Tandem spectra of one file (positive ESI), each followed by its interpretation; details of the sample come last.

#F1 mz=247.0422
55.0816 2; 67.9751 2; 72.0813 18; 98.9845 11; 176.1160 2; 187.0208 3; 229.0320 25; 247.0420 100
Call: C7H12NaO8+; most likely C7H12O8 as [M+Na]+. No structure assigned. (p = 0.94). Collision energy 27.5.
Ranked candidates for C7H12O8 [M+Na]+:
- 2,3,4,5,6-pentahydroxy-7-oxoheptanoic acid, O=CC(O)C(O)C(O)C(O)C(O)C(=O)O 0.08
- 2,3-dihydroxy-3-(3,4,5-trihydroxyoxolan-2-yl)propanoic acid, O=C(O)C(O)C(O)C1OC(O)C(O)C1O 0.07
- 2,3,4,5-tetrahydroxyheptanedioic acid, O=C(O)CC(O)C(O)C(O)C(O)C(=O)O 0.04
- none of these 0.81
Assigned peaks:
- m/z 247.0420 C7H12NaO8+ (precursor)
- m/z 229.0320 C7H10NaO7+ (loss of H2O)
- m/z 187.0208 C5H8NaO6+ (loss of C2H4O2)

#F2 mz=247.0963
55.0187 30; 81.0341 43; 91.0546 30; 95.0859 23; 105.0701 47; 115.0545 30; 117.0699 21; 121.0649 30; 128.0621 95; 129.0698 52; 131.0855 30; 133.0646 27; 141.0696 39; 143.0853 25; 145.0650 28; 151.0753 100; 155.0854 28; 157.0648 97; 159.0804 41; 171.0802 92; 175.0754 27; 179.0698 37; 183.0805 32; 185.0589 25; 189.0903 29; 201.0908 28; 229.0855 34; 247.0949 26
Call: Ion formula C14H15O4+; adduct and structure open. (p = 1.00). Collision energy 27.5.
Assigned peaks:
- m/z 247.0949 C14H15O4+ (precursor)
- m/z 229.0855 C14H13O3+ (loss of H2O)
- m/z 201.0908 C13H13O2+ (loss of CH2O2)
- m/z 189.0903 C12H13O2+ (loss of C2H2O2)
- m/z 183.0805 C13H11O+ (loss of CH2O2 + H2O)
- m/z 179.0698 C10H11O3+ (loss of C4H4O)
- m/z 175.0754 C11H11O2+ (loss of C3H4O2)
- m/z 171.0802 C12H11O+ (loss of C2H4O3)
- m/z 159.0804 C11H11O+ (loss of C3H4O3)
- m/z 157.0648 C11H9O+ (loss of C3H6O3)
- m/z 155.0854 C12H11+ (loss of C2H4O4)
- m/z 151.0753 C9H11O2+ (loss of C5H4O2)
- m/z 145.0650 C10H9O+
- m/z 143.0853 C11H11+
- m/z 141.0696 C11H9+
- m/z 133.0646 C9H9O+
- m/z 131.0855 C10H11+
- m/z 129.0698 C10H9+
- m/z 128.0621 C10H8+•
- m/z 121.0649 C8H9O+
- m/z 117.0699 C9H9+
- m/z 115.0545 C9H7+
- m/z 105.0701 C8H9+
- m/z 95.0859 C7H11+
- m/z 91.0546 C7H7+
- m/z 81.0341 C5H5O+
- m/z 55.0187 C3H3O+

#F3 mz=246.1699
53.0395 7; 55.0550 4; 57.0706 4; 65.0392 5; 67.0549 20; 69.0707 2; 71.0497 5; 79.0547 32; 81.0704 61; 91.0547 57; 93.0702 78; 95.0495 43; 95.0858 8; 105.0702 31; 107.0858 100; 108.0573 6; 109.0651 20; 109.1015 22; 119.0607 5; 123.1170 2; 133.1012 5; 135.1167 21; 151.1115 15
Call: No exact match. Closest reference: 2-[(2R,5S)-5-[(2S)-2-hydroxybutyl]oxolan-2-yl]propanoic acid, CCC(O)CC1CCC(C(C)C(=O)O)O1 ([M+NH4]+ 234.1700), shifted by +12.0000 (+C). 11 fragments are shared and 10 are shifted. Formula C12H20O4, [M+NH4]+. The link is tentative. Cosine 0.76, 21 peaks. Collision energy 27.5.
Assigned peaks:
- m/z 135.1167 C10H15+
- m/z 133.1012 C10H13+
- m/z 109.1015 C8H13+
- m/z 109.0651 C7H9O+
- m/z 107.0858 C8H11+
- m/z 105.0702 C8H9+
- m/z 95.0858 C7H11+
- m/z 95.0495 C6H7O+
- m/z 93.0702 C7H9+
- m/z 91.0547 C7H7+
- m/z 81.0704 C6H9+
- m/z 79.0547 C6H7+
- m/z 71.0497 C4H7O+
- m/z 69.0707 C5H9+
- m/z 67.0549 C5H7+
- m/z 65.0392 C5H5+
- m/z 57.0706 C4H9+
- m/z 55.0550 C4H7+
- m/z 53.0395 C4H5+

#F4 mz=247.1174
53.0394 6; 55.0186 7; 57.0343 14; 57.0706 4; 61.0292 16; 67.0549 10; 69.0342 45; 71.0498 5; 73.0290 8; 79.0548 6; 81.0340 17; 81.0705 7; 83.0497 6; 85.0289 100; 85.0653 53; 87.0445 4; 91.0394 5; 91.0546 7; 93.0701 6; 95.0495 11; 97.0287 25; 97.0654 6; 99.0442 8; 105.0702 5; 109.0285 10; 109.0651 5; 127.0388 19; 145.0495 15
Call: Ion formula C11H19O6+; adduct and structure open. (p = 0.99). Collision energy 27.5.
Assigned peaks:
- m/z 145.0495 C6H9O4+
- m/z 127.0388 C6H7O3+
- m/z 109.0651 C7H9O+
- m/z 109.0285 C6H5O2+
- m/z 105.0702 C8H9+
- m/z 99.0442 C5H7O2+
- m/z 97.0654 C6H9O+
- m/z 97.0287 C5H5O2+
- m/z 95.0495 C6H7O+
- m/z 93.0701 C7H9+
- m/z 91.0546 C7H7+
- m/z 91.0394 C3H7O3+
- m/z 85.0653 C5H9O+
- m/z 85.0289 C4H5O2+
- m/z 83.0497 C5H7O+
- m/z 81.0705 C6H9+
- m/z 81.0340 C5H5O+
- m/z 79.0548 C6H7+
- m/z 73.0290 C3H5O2+
- m/z 71.0498 C4H7O+
- m/z 69.0342 C4H5O+
- m/z 67.0549 C5H7+
- m/z 61.0292 C2H5O2+
- m/z 57.0706 C4H9+
- m/z 57.0343 C3H5O+
- m/z 55.0186 C3H3O+
- m/z 53.0394 C4H5+

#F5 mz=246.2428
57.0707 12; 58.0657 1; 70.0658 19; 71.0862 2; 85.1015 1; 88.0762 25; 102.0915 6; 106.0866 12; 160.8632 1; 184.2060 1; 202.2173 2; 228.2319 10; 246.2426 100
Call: Ion formula C14H32NO2+; adduct and structure open. (p = 1.00). Collision energy 27.5.
Assigned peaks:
- m/z 246.2426 C14H32NO2+ (precursor)
- m/z 228.2319 C14H30NO+ (loss of H2O)
- m/z 202.2173 C12H28NO+ (loss of C2H4O)
- m/z 71.0862 C5H11+
- m/z 57.0707 C4H9+

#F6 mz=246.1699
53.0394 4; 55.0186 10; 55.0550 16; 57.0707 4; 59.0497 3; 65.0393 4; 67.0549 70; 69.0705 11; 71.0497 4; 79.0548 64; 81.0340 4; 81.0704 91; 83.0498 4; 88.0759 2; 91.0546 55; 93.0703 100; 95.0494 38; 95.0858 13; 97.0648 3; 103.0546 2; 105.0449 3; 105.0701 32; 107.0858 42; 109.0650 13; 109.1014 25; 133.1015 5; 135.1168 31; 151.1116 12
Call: C12H24NO4+; most likely C12H20O4 as [M+NH4]+. No structure assigned. (p = 0.99). Collision energy 27.5.
Assigned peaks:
- m/z 151.1116 C10H15O+ (loss of C2H9NO3)
- m/z 135.1168 C10H15+
- m/z 133.1015 C10H13+
- m/z 109.1014 C8H13+
- m/z 109.0650 C7H9O+
- m/z 107.0858 C8H11+
- m/z 105.0701 C8H9+
- m/z 95.0858 C7H11+
- m/z 95.0494 C6H7O+
- m/z 93.0703 C7H9+
- m/z 91.0546 C7H7+
- m/z 81.0704 C6H9+
- m/z 79.0548 C6H7+
- m/z 69.0705 C5H9+
- m/z 67.0549 C5H7+
- m/z 55.0550 C4H7+
- m/z 55.0186 C3H3O+
- m/z 53.0394 C4H5+

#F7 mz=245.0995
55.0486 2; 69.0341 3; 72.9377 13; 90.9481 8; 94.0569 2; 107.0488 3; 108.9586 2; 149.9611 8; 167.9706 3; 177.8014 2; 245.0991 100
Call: No annotation. Collision energy 27.5.

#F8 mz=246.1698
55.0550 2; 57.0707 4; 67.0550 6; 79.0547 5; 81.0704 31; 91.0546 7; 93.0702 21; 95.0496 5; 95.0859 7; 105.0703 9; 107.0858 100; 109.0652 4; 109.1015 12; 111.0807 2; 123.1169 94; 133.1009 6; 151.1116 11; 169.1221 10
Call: C12H24NO4+; most likely C12H20O4 as [M+NH4]+. No structure assigned. (p = 0.92). Collision energy 27.5.
Assigned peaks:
- m/z 169.1221 C10H17O2+ (loss of C2H7NO2)
- m/z 151.1116 C10H15O+ (loss of C2H9NO3)
- m/z 133.1009 C10H13+
- m/z 123.1169 C9H15+
- m/z 109.1015 C8H13+
- m/z 109.0652 C7H9O+
- m/z 107.0858 C8H11+
- m/z 105.0703 C8H9+
- m/z 95.0859 C7H11+
- m/z 95.0496 C6H7O+
- m/z 93.0702 C7H9+
- m/z 91.0546 C7H7+
- m/z 81.0704 C6H9+
- m/z 79.0547 C6H7+
- m/z 67.0550 C5H7+
- m/z 57.0707 C4H9+

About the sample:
Source given for the study: Illicium henryi
Instrument: Q Exactive
Project: Reference metabolome of Illicium henryi, several tissues, redundant spectra removed
